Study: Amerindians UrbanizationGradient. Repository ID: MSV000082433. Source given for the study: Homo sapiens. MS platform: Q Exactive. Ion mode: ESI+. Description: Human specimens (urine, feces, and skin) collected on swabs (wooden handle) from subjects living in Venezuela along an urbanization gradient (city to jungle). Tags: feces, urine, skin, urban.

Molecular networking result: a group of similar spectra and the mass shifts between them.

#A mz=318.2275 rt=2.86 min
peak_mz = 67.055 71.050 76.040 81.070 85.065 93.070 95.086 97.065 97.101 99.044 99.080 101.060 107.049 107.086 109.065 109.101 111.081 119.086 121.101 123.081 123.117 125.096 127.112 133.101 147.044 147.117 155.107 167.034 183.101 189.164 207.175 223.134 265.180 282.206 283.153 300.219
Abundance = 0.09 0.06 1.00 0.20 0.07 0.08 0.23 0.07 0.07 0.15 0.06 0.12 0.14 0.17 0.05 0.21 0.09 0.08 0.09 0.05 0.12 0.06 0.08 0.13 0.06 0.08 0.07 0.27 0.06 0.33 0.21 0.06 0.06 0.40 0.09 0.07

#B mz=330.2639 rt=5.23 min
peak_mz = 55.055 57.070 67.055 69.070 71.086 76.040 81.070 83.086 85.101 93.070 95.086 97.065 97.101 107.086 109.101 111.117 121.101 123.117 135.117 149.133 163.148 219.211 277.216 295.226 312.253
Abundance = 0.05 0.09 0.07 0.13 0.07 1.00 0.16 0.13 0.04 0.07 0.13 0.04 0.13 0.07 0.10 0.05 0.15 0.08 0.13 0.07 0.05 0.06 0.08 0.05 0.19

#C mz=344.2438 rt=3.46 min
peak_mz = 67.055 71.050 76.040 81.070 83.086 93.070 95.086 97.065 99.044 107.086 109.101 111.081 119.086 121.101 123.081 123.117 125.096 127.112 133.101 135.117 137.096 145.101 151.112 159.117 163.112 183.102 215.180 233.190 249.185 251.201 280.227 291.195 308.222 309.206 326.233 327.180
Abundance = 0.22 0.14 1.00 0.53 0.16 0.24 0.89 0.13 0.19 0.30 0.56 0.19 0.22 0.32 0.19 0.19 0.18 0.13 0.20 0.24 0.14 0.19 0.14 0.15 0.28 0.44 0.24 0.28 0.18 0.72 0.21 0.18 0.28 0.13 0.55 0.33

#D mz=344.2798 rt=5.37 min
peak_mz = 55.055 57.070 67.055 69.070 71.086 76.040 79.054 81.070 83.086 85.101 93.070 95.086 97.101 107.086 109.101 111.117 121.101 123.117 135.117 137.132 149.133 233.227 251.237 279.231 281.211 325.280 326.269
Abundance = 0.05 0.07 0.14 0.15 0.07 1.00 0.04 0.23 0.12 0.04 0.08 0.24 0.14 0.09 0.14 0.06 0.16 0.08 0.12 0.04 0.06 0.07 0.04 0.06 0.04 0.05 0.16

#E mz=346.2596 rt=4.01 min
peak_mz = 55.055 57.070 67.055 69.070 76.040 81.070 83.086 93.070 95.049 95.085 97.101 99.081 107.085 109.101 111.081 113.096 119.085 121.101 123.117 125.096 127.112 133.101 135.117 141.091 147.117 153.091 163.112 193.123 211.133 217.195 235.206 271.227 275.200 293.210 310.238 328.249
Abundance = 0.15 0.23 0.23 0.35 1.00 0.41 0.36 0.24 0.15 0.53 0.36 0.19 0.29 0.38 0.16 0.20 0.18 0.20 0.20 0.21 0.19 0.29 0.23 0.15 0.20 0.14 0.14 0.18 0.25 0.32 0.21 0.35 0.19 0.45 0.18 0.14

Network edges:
D - B: 14.016 (+CH2)
E - B: 15.996 (+O)
C - B: 13.980 (+O -H2)
E - A: 28.032 (+C2H4)

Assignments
B: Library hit: 3-hydroxyhexadecanoyl glycine; C18H35NO4; [M+H]+; CCCCCCCCCCCCCC(O)CC(=O)NCC(=O)O. Chain, branch and double-bond positions are not determined.
D: Ion formula C19H38NO4+; adduct and structure open. Class: Carboxylic acids and derivatives.
E: Fragment formulas: 293.210 C18H29O3+, 95.085 C7H11+, 81.070 C6H9+, 76.040 C2H6NO2+. C18H36NO5+; most likely C18H35NO5 as [M+H]+. No structure assigned. Class: Carboxylic acids and derivatives.
C: C18H34NO5+; most likely C18H33NO5 as [M+H]+. No structure assigned.
A: Tentative composition C16H32NO5+.
